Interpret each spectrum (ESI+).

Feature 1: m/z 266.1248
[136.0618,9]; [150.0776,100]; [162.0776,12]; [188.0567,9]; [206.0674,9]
Level 4: C11H15N5O3 | [M+H]+. Retention 2.1 min.
Fragment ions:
m/z 136.0618 C5H6N5+ (loss of C6H10O3)
m/z 150.0776 C6H8N5+ (loss of C5H8O3)
m/z 162.0776 C7H8N5+ (loss of C4H8O3)
m/z 188.0567 C8H6N5O+ (loss of C3H10O2)
m/z 206.0674 C8H8N5O2+ (loss of C3H8O)

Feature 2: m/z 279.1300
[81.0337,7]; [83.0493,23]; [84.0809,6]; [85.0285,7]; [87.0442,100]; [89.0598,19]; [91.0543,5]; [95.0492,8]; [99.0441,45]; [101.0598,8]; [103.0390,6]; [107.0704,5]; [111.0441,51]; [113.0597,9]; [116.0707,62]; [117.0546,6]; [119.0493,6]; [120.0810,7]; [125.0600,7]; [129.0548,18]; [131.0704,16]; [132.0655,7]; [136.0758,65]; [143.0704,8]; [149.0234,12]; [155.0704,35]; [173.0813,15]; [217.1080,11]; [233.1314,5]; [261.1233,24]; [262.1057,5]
Unassigned. Retention 2.1 min.

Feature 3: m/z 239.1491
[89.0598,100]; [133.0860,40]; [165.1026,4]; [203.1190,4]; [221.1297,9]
The ion is C10H23O6+. Class: Organooxygen compounds. May be an in-source fragment. Retention 2.2 min.
Fragment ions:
m/z 89.0598 C4H9O2+ (loss of C6H14O4)
m/z 133.0860 C6H13O3+ (loss of C4H10O3)

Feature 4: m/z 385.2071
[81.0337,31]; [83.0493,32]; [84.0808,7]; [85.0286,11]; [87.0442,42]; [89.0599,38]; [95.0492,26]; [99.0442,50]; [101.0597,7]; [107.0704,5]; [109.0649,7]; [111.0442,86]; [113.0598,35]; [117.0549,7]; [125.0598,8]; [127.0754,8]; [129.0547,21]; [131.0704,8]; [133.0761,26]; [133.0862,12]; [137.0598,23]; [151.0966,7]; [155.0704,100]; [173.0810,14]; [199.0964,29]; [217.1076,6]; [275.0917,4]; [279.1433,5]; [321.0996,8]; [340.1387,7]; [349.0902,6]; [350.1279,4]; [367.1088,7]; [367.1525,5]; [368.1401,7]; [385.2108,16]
C16H33O10+; most likely C16H32O10 as [M+H]+. No structure assigned. Retention 2.4 min.
Fragment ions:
m/z 81.0337 C5H5O+
m/z 83.0493 C5H7O+
m/z 85.0286 C4H5O2+
m/z 87.0442 C4H7O2+
m/z 89.0599 C4H9O2+
m/z 95.0492 C6H7O+
m/z 99.0442 C5H7O2+
m/z 101.0597 C5H9O2+
m/z 107.0704 C4H11O3+
m/z 109.0649 C7H9O+
m/z 111.0442 C6H7O2+
m/z 113.0598 C6H9O2+
m/z 117.0549 C5H9O3+
m/z 125.0598 C7H9O2+
m/z 127.0754 C7H11O2+
m/z 129.0547 C6H9O3+
m/z 131.0704 C6H11O3+
m/z 133.0862 C6H13O3+
m/z 137.0598 C8H9O2+
m/z 151.0966 C6H15O4+
m/z 155.0704 C8H11O3+
m/z 173.0810 C8H13O4+
m/z 199.0964 C10H15O4+ (loss of C6H18O6)
m/z 279.1433 C12H23O7+ (loss of C4H10O3)
m/z 385.2108 precursor

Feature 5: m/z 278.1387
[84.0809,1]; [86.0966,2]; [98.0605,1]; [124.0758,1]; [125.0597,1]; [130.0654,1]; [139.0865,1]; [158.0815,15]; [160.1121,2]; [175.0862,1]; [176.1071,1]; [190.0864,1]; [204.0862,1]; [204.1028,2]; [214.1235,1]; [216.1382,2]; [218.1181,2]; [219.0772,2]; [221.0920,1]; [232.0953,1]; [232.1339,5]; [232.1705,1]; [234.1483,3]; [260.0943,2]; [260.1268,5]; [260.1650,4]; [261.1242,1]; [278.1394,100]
The ion is C15H20NO4+. Retention 2.5 min.
Fragment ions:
m/z 84.0809 C5H10N+ (loss of C10H10O4)
m/z 86.0966 C5H12N+ (loss of C10H8O4)
m/z 98.0605 C5H8NO+ (loss of C10H12O3)
m/z 124.0758 C7H10NO+ (loss of C8H10O3)
m/z 125.0597 C7H9O2+ (loss of C8H11NO2)
m/z 130.0654 C9H8N+ (loss of C6H12O4)
m/z 158.0815 C7H12NO3+ (loss of C8H8O)
m/z 160.1121 C11H14N+ (loss of C4H6O4)
m/z 176.1071 C11H14NO+ (loss of C4H6O3)
m/z 190.0864 C11H12NO2+ (loss of C4H8O2)
m/z 204.1028 C12H14NO2+ (loss of C3H6O2)
m/z 214.1235 C14H16NO+ (loss of CH2O2 + H2O)
m/z 216.1382 C14H18NO+ (loss of CH2O3)
m/z 218.1181 C13H16NO2+ (loss of C2H4O2)
m/z 232.1339 C14H18NO2+ (loss of CH2O2)
m/z 234.1483 C14H20NO2+ (loss of CO2)
m/z 278.1394 precursor

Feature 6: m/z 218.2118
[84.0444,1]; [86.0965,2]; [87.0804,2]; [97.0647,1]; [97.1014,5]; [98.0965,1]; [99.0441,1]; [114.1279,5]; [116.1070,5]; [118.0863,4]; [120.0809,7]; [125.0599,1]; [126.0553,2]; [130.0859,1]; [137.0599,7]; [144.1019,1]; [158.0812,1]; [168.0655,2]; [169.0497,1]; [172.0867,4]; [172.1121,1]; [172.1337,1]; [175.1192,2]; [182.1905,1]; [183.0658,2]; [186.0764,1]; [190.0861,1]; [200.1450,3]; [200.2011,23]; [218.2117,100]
C12H28NO2+; most likely C12H27NO2 as [M+H]+. No structure assigned. Retention 2.6 min.
Fragment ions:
m/z 86.0965 C5H12N+ (loss of C7H16O2)
m/z 87.0804 C5H11O+ (loss of C7H17NO)
m/z 97.0647 C6H9O+ (loss of C6H19NO)
m/z 97.1014 C7H13+ (loss of C5H15NO2)
m/z 98.0965 C6H12N+ (loss of C6H16O2)
m/z 114.1279 C7H16N+ (loss of C5H12O2)
m/z 116.1070 C6H14NO+ (loss of C6H14O)
m/z 118.0863 C5H12NO2+ (loss of C7H16)
m/z 182.1905 C12H24N+ (loss of 2 H2O)
m/z 200.2011 C12H26NO+ (loss of H2O)
m/z 218.2117 precursor

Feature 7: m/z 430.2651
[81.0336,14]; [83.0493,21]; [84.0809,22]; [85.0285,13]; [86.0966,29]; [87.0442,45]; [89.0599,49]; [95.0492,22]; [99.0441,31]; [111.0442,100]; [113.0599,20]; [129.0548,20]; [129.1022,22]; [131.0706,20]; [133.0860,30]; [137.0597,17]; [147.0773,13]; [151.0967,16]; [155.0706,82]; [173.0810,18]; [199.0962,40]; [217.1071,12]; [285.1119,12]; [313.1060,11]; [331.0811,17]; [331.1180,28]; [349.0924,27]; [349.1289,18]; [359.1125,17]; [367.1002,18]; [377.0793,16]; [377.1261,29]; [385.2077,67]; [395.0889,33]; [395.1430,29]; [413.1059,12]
The ion is C18H40NO10+. Retention 2.7 min.
Fragment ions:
m/z 81.0336 C5H5O+
m/z 83.0493 C5H7O+
m/z 85.0285 C4H5O2+
m/z 87.0442 C4H7O2+
m/z 89.0599 C4H9O2+
m/z 95.0492 C6H7O+
m/z 99.0441 C5H7O2+
m/z 111.0442 C6H7O2+
m/z 113.0599 C6H9O2+
m/z 129.0548 C6H9O3+
m/z 131.0706 C6H11O3+
m/z 133.0860 C6H13O3+
m/z 137.0597 C8H9O2+
m/z 151.0967 C6H15O4+
m/z 155.0706 C8H11O3+
m/z 173.0810 C8H13O4+
m/z 199.0962 C10H15O4+
m/z 217.1071 C10H17O5+
m/z 385.2077 C16H33O10+ (loss of C2H7N)

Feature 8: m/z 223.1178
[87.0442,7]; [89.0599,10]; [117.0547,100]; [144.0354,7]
The ion is C9H19O6+. Class: Carboxylic acids and derivatives. Retention 2.8 min.
Fragment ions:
m/z 87.0442 C4H7O2+ (loss of C5H12O4)
m/z 89.0599 C4H9O2+ (loss of C5H10O4)
m/z 117.0547 C5H9O3+ (loss of C4H10O3)

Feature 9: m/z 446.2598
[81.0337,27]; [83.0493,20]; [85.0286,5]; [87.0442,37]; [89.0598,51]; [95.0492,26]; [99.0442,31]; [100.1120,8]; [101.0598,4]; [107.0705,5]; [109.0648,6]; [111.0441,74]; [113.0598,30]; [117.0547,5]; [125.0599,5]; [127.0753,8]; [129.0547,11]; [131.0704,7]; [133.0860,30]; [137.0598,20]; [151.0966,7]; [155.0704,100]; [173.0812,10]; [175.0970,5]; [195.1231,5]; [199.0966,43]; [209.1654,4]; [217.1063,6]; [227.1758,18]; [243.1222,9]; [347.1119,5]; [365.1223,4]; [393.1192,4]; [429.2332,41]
C18H40NO11+; most likely C18H36O11 as [M+NH4]+. No structure assigned. Class: Organooxygen compounds. Retention 2.9 min.
Fragment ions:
m/z 81.0337 C5H5O+
m/z 83.0493 C5H7O+
m/z 85.0286 C4H5O2+
m/z 87.0442 C4H7O2+
m/z 89.0598 C4H9O2+
m/z 95.0492 C6H7O+
m/z 99.0442 C5H7O2+
m/z 101.0598 C5H9O2+
m/z 107.0705 C4H11O3+
m/z 109.0648 C7H9O+
m/z 111.0441 C6H7O2+
m/z 113.0598 C6H9O2+
m/z 117.0547 C5H9O3+
m/z 125.0599 C7H9O2+
m/z 127.0753 C7H11O2+
m/z 129.0547 C6H9O3+
m/z 131.0704 C6H11O3+
m/z 133.0860 C6H13O3+
m/z 137.0598 C8H9O2+
m/z 151.0966 C6H15O4+
m/z 155.0704 C8H11O3+
m/z 173.0812 C8H13O4+
m/z 175.0970 C8H15O4+
m/z 195.1231 C8H19O5+
m/z 199.0966 C10H15O4+
m/z 217.1063 C10H17O5+
m/z 243.1222 C12H19O5+
m/z 429.2332 C18H37O11+ (loss of NH3)

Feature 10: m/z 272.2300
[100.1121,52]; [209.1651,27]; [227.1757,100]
Not annotated. Retention 2.9 min.

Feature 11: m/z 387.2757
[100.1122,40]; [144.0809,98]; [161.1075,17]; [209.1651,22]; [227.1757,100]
C22H35N4O2+; most likely C22H34N4O2 as [M+H]+. No structure assigned. Class: Indoles and derivatives. Retention 2.9 min.
Fragment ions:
m/z 100.1122 C6H14N+
m/z 144.0809 C10H10N+
m/z 161.1075 C10H13N2+
m/z 209.1651 C12H21N2O+ (loss of C10H14N2O)
m/z 227.1757 C12H23N2O2+ (loss of C10H12N2)

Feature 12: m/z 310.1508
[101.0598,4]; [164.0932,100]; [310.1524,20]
The ion is C13H20N5O4+. Retention 3.1 min.
Fragment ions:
m/z 101.0598 C5H9O2+
m/z 164.0932 C7H10N5+ (loss of C6H10O4)
m/z 310.1524 precursor

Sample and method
Source given for the study: environmental samples
Mass spectrometer: Q Exactive
Preparation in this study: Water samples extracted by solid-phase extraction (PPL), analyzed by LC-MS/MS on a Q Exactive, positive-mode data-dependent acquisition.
Setting: coral reef, Moorea
Extract: solid-phase extraction (PPL)
Material: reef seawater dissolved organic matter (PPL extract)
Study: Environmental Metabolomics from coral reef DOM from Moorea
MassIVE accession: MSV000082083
